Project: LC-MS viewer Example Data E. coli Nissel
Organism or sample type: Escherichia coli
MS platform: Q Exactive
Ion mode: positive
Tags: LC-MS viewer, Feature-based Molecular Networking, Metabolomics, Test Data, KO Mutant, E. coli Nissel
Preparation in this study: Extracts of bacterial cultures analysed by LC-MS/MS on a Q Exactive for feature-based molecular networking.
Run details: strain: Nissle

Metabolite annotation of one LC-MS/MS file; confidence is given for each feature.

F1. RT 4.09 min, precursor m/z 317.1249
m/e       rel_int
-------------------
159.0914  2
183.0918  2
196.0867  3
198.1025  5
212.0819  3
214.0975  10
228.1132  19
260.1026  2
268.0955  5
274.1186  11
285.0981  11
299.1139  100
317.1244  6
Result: Likely formula C15H16N4O4 ([M+H]+, ion C15H17N4O4+).
Peaks: 317.1244 precursor; 299.1139 C15H15N4O3+ loss of H2O; 285.0981 C14H13N4O3+ loss of CH4O; 274.1186 C14H16N3O3+ loss of HNCO; 228.1132 C13H14N3O+ loss of C2H3NO3; 214.0975 C12H12N3O+; 198.1025 C12H12N3+

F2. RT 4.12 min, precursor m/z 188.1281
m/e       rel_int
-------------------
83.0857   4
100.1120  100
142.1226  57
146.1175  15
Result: Likely formula C9H17NO3 ([M+H]+, ion C9H18NO3+).
Peaks: 146.1175 C7H16NO2+ loss of C2H2O; 142.1226 C8H16NO+ loss of CH2O2; 100.1120 C6H14N+ loss of C3H4O3; 83.0857 C6H11+
Chance of each structure for C9H17NO3 [M+H]+: 0.32 2-acetamidoheptanoic acid, CCCCCC(NC(C)=O)C(=O)O; 0.68 none of these

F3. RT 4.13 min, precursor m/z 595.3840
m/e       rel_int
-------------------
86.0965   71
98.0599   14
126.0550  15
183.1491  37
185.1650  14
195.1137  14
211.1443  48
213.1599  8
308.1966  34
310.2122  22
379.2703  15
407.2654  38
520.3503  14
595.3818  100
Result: Likely formula C29H50N6O7 ([M+H]+, ion C29H51N6O7+).
Peaks: 595.3818 precursor; 520.3503 C27H46N5O5+ loss of C2H5NO2; 407.2654 C21H35N4O4+; 310.2122 C16H28N3O3+; 308.1966 C16H26N3O3+; 213.1599 C11H21N2O2+; 211.1443 C11H19N2O2+; 195.1137 C10H15N2O2+; 185.1650 C10H21N2O+; 183.1491 C10H19N2O+; 126.0550 C6H8NO2+; 98.0599 C5H8NO+; 86.0965 C5H12N+

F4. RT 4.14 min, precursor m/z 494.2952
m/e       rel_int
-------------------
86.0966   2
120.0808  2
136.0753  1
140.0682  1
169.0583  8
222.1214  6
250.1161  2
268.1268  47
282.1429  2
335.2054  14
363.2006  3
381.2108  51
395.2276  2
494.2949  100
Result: Likely formula C22H41N5O6 ([M+Na]+, ion C22H41N5NaO6+).
Peaks: 494.2949 precursor; 381.2108 C16H30N4NaO5+; 363.2006 C16H28N4NaO4+; 335.2054 C15H28N4NaO3+; 268.1268 C10H19N3NaO4+; 250.1161 C10H17N3NaO3+; 222.1214 C9H17N3NaO2+; 169.0583 C5H10N2NaO3+; 86.0966 C5H12N+

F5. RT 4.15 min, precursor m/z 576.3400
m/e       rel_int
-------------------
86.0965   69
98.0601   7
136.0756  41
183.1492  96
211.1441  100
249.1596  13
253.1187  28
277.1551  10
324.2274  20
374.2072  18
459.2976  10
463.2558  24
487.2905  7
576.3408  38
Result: Likely formula C29H45N5O7 ([M+H]+, ion C29H46N5O7+).
Peaks: 576.3408 precursor; 487.2905 C26H39N4O5+ loss of C3H7NO2; 463.2558 C23H35N4O6+; 459.2976 C25H39N4O4+; 374.2072 C20H28N3O4+; 324.2274 C17H30N3O3+; 277.1551 C15H21N2O3+; 253.1187 C12H17N2O4+; 249.1596 C14H21N2O2+; 211.1441 C11H19N2O2+; 183.1492 C10H19N2O+; 136.0756 C8H10NO+; 98.0601 C5H8NO+; 86.0965 C5H12N+

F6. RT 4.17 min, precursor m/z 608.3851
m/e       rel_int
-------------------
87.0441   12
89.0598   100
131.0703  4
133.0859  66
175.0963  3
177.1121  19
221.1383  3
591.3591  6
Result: Level 3: C26H54O14 | [M+NH4]+ | HO-PEG13-OH or isomer | C(COCCOCCO)OCCOCCOCCOCCOCCOCCOCCOCCOCCOCCO.
Peaks: 221.1383 C10H21O5+; 177.1121 C8H17O4+; 133.0859 C6H13O3+; 89.0598 C4H9O2+; 87.0441 C4H7O2+

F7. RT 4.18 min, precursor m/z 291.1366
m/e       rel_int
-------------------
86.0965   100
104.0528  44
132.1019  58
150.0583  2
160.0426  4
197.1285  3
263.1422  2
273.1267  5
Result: Likely formula C12H22N2O4S ([M+H]+, ion C12H23N2O4S+).
Peaks: 273.1267 C12H21N2O3S+ loss of H2O; 132.1019 C6H14NO2+; 104.0528 C4H10NS+; 86.0965 C5H12N+
Chance of each structure for C12H22N2O4S [M+H]+: 0.15 CSCCC(NC=O)C(=O)NC(CC(C)C)C(=O)O; 0.04 CCC(C)C(NC(=O)C(CCSC)NC=O)C(=O)O (in silico); 0.81 none of these

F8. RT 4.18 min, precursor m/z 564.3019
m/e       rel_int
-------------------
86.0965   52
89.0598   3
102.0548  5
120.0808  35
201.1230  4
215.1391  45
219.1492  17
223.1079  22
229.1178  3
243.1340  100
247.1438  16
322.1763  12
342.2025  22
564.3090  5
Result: Likely formula C27H41N5O8 ([M+H]+, ion C27H42N5O8+). Class: Polypeptides.
Peaks: 564.3090 precursor; 342.2025 C16H28N3O5+; 322.1763 C16H24N3O4+; 247.1438 C14H19N2O2+; 243.1340 C11H19N2O4+; 223.1079 C11H15N2O3+; 219.1492 C13H19N2O+; 215.1391 C10H19N2O3+; 120.0808 C8H10N+; 102.0548 C4H8NO2+; 86.0965 C5H12N+

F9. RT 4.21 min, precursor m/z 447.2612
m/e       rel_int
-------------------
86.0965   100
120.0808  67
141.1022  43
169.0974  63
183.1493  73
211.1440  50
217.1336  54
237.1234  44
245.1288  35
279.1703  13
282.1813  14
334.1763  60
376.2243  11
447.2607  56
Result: Likely formula C23H34N4O5 ([M+H]+, ion C23H35N4O5+).
Peaks: 447.2607 precursor; 376.2243 C20H30N3O4+ loss of C3H5NO; 334.1763 C17H24N3O4+; 282.1813 C14H24N3O3+; 279.1703 C15H23N2O3+; 245.1288 C14H17N2O2+; 237.1234 C12H17N2O3+; 217.1336 C13H17N2O+; 211.1440 C11H19N2O2+; 183.1493 C10H19N2O+; 169.0974 C8H13N2O2+; 141.1022 C7H13N2O+; 120.0808 C8H10N+; 86.0965 C5H12N+
Chance of each structure for C23H34N4O5 [M+H]+: 0.06 CC(C)CC(N)C(=O)N1CCCC1C(=O)NC(C)C(=O)NC(Cc1ccccc1)C(=O)O (in silico); 0.04 CCC(C)C(N)C(=O)N1CCCC1C(=O)NC(C)C(=O)NC(Cc1ccccc1)C(=O)O (in silico); 0.90 none of these

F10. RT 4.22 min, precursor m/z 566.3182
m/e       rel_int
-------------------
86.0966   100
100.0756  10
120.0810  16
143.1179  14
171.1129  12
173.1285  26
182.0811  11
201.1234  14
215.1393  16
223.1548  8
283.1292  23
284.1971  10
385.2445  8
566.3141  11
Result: Likely formula C27H43N5O8 ([M+H]+, ion C27H44N5O8+).
Peaks: 566.3141 precursor; 385.2445 C18H33N4O5+; 284.1971 C14H26N3O3+; 283.1292 C13H19N2O5+; 215.1393 C10H19N2O3+; 201.1234 C9H17N2O3+; 182.0811 C9H12NO3+; 173.1285 C8H17N2O2+; 171.1129 C8H15N2O2+; 143.1179 C7H15N2O+; 120.0810 C8H10N+; 100.0756 C5H10NO+; 86.0966 C5H12N+

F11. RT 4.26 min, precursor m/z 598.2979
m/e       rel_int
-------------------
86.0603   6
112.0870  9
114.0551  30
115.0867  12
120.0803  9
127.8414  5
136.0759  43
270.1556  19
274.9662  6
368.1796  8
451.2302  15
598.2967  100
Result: Likely formula C29H39N7O7 ([M+H]+, ion C29H40N7O7+).
Peaks: 598.2967 precursor; 451.2302 C20H31N6O6+; 368.1796 C15H24N6O5+•; 136.0759 C8H10NO+; 120.0803 C8H10N+; 115.0867 C5H11N2O+; 114.0551 C5H8NO2+; 112.0870 C5H10N3+; 86.0603 C4H8NO+

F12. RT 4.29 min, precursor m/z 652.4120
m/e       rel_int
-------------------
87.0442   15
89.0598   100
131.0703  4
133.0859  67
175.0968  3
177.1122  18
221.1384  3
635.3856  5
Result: Level 3: C28H58O15 | [M+NH4]+ | HO-PEG14-OH or isomer | OCCOCCOCCOCCOCCOCCOCCOCCOCCOCCOCCOCCOCCOCCO.
Peaks: 635.3856 C28H59O15+ loss of NH3; 221.1384 C10H21O5+; 177.1122 C8H17O4+; 175.0968 C8H15O4+; 133.0859 C6H13O3+; 131.0703 C6H11O3+; 89.0598 C4H9O2+; 87.0442 C4H7O2+

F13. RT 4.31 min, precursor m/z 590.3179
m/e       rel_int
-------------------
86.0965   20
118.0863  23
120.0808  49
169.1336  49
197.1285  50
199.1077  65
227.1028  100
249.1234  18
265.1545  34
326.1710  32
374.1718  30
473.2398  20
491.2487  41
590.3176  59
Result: Likely formula C29H43N5O8 ([M+H]+, ion C29H44N5O8+).
Peaks: 590.3176 precursor; 491.2487 C24H35N4O7+ loss of C5H9NO; 473.2398 C24H33N4O6+; 374.1718 C19H24N3O5+; 326.1710 C15H24N3O5+; 265.1545 C14H21N2O3+; 249.1234 C13H17N2O3+; 227.1028 C10H15N2O4+; 199.1077 C9H15N2O3+; 197.1285 C10H17N2O2+; 169.1336 C9H17N2O+; 120.0808 C8H10N+; 118.0863 C5H12NO2+; 86.0965 C5H12N+
Chance of each structure for C29H43N5O8 [M+H]+: 0.21 CC(C)C(N)C(=O)N1CCCC1C(=O)NC(CCC(=O)O)C(=O)NC(Cc1ccccc1)C(=O)NC(C(=O)O)C(C)C (in silico); 0.79 none of these

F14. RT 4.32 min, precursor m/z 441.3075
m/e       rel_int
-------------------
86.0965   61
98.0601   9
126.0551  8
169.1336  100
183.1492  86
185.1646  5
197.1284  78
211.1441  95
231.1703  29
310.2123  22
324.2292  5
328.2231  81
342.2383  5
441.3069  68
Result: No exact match. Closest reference: diprotin A, CCC(C)C(N)C(=O)N1CCCC1C(=O)NC(C(=O)O)C(C)CC ([M+H]+ 342.2387), shifted by +99.0684 (+C5H9NO). Ion C22H41N4O5+, neutral C22H40N4O5. The link is tentative.
Peaks: 441.3069 precursor; 342.2383 C17H32N3O4+ loss of C5H9NO; 328.2231 C16H30N3O4+; 310.2123 C16H28N3O3+; 231.1703 C11H23N2O3+; 211.1441 C11H19N2O2+; 197.1284 C10H17N2O2+; 185.1646 C10H21N2O+; 183.1492 C10H19N2O+; 169.1336 C9H17N2O+; 126.0551 C6H8NO2+; 98.0601 C5H8NO+; 86.0965 C5H12N+

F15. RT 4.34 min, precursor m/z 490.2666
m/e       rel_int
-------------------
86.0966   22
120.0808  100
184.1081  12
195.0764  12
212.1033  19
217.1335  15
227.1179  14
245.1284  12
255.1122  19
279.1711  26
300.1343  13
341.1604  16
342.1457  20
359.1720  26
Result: Likely formula C24H35N5O6 ([M+H]+, ion C24H36N5O6+).
Peaks: 359.1720 C18H23N4O4+; 342.1457 C18H20N3O4+; 341.1604 C18H21N4O3+; 300.1343 C16H18N3O3+; 279.1711 C15H23N2O3+; 255.1122 C15H15N2O2+; 245.1284 C14H17N2O2+; 227.1179 C14H15N2O+; 217.1335 C13H17N2O+; 212.1033 C9H14N3O3+; 195.0764 C9H11N2O3+; 184.1081 C8H14N3O2+; 120.0808 C8H10N+; 86.0966 C5H12N+

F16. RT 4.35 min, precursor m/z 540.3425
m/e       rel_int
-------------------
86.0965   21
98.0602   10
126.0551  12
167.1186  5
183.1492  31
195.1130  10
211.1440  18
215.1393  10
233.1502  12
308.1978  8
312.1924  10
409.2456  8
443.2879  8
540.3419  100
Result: Likely formula C26H45N5O7 ([M+H]+, ion C26H46N5O7+).
Peaks: 540.3419 precursor; 409.2456 C20H33N4O5+; 312.1924 C15H26N3O4+; 308.1978 C16H26N3O3+; 233.1502 C10H21N2O4+; 215.1393 C10H19N2O3+; 211.1440 C11H19N2O2+; 195.1130 C10H15N2O2+; 183.1492 C10H19N2O+; 167.1186 C9H15N2O+; 126.0551 C6H8NO2+; 98.0602 C5H8NO+; 86.0965 C5H12N+
Chance of each structure for C26H45N5O7 [M+H]+: 0.46 CCC(C)C(N)C(=O)N1CCCC1C(=O)N1CCCC1C(=O)NC(CC(C)C)C(=O)NC(C(=O)O)C(C)O; 0.04 CCC(C)C(N)C(=O)N1CCCC1C(=O)N1CCCC1C(=O)NC(C(=O)NC(C(=O)O)C(C)O)C(C)CC (in silico); 0.03 CC(C)CC(N)C(=O)N1CCCC1C(=O)N1CCCC1C(=O)NC(CC(C)C)C(=O)NC(C(=O)O)C(C)O (in silico); 0.47 none of these

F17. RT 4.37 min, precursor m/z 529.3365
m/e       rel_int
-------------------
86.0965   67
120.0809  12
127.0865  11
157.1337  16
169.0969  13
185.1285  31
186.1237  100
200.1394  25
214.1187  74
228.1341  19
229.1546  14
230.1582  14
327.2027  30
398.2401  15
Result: Likely formula C24H44N6O7 ([M+H]+, ion C24H45N6O7+).
Peaks: 398.2401 C18H32N5O5+; 327.2027 C15H27N4O4+; 229.1546 C11H21N2O3+; 228.1341 C10H18N3O3+; 214.1187 C9H16N3O3+; 200.1394 C9H18N3O2+; 186.1237 C8H16N3O2+; 185.1285 C9H17N2O2+; 169.0969 C8H13N2O2+; 157.1337 C8H17N2O+; 127.0865 C6H11N2O+; 120.0809 C8H10N+; 86.0965 C5H12N+

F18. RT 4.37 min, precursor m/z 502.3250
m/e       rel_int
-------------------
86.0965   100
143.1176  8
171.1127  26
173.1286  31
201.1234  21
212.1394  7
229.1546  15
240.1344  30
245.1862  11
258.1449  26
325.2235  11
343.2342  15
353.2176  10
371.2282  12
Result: Likely formula C23H43N5O7 ([M+H]+, ion C23H44N5O7+).
Peaks: 371.2282 C17H31N4O5+; 353.2176 C17H29N4O4+; 343.2342 C16H31N4O4+; 258.1449 C11H20N3O4+; 245.1862 C12H25N2O3+; 240.1344 C11H18N3O3+; 229.1546 C11H21N2O3+; 212.1394 C10H18N3O2+; 201.1234 C9H17N2O3+; 173.1286 C8H17N2O2+; 171.1127 C8H15N2O2+; 143.1176 C7H15N2O+; 86.0965 C5H12N+

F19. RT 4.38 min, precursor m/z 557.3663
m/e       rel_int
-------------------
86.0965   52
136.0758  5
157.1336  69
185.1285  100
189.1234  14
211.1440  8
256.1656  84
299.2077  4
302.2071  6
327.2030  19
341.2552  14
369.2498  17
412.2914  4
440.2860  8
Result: Likely formula C26H48N6O7 ([M+H]+, ion C26H49N6O7+).
Peaks: 440.2860 C21H38N5O5+; 412.2914 C20H38N5O4+; 369.2498 C18H33N4O4+; 341.2552 C17H33N4O3+; 327.2030 C15H27N4O4+; 302.2071 C14H28N3O4+; 256.1656 C12H22N3O3+; 211.1440 C11H19N2O2+; 189.1234 C8H17N2O3+; 185.1285 C9H17N2O2+; 157.1336 C8H17N2O+; 136.0758 C8H10NO+; 86.0965 C5H12N+

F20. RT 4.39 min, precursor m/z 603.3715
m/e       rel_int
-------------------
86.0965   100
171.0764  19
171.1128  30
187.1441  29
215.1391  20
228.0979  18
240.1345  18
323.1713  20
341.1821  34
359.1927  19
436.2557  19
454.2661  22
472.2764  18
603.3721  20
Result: Likely formula C27H50N6O9 ([M+H]+, ion C27H51N6O9+). Class: Carboxylic acids and derivatives.
Peaks: 603.3721 precursor; 472.2764 C21H38N5O7+; 454.2661 C21H36N5O6+; 436.2557 C20H38NO9+; 359.1927 C15H27N4O6+; 240.1345 C11H18N3O3+; 228.0979 C9H14N3O4+; 215.1391 C10H19N2O3+; 187.1441 C9H19N2O2+; 171.1128 C8H15N2O2+; 171.0764 C7H11N2O3+; 86.0965 C5H12N+
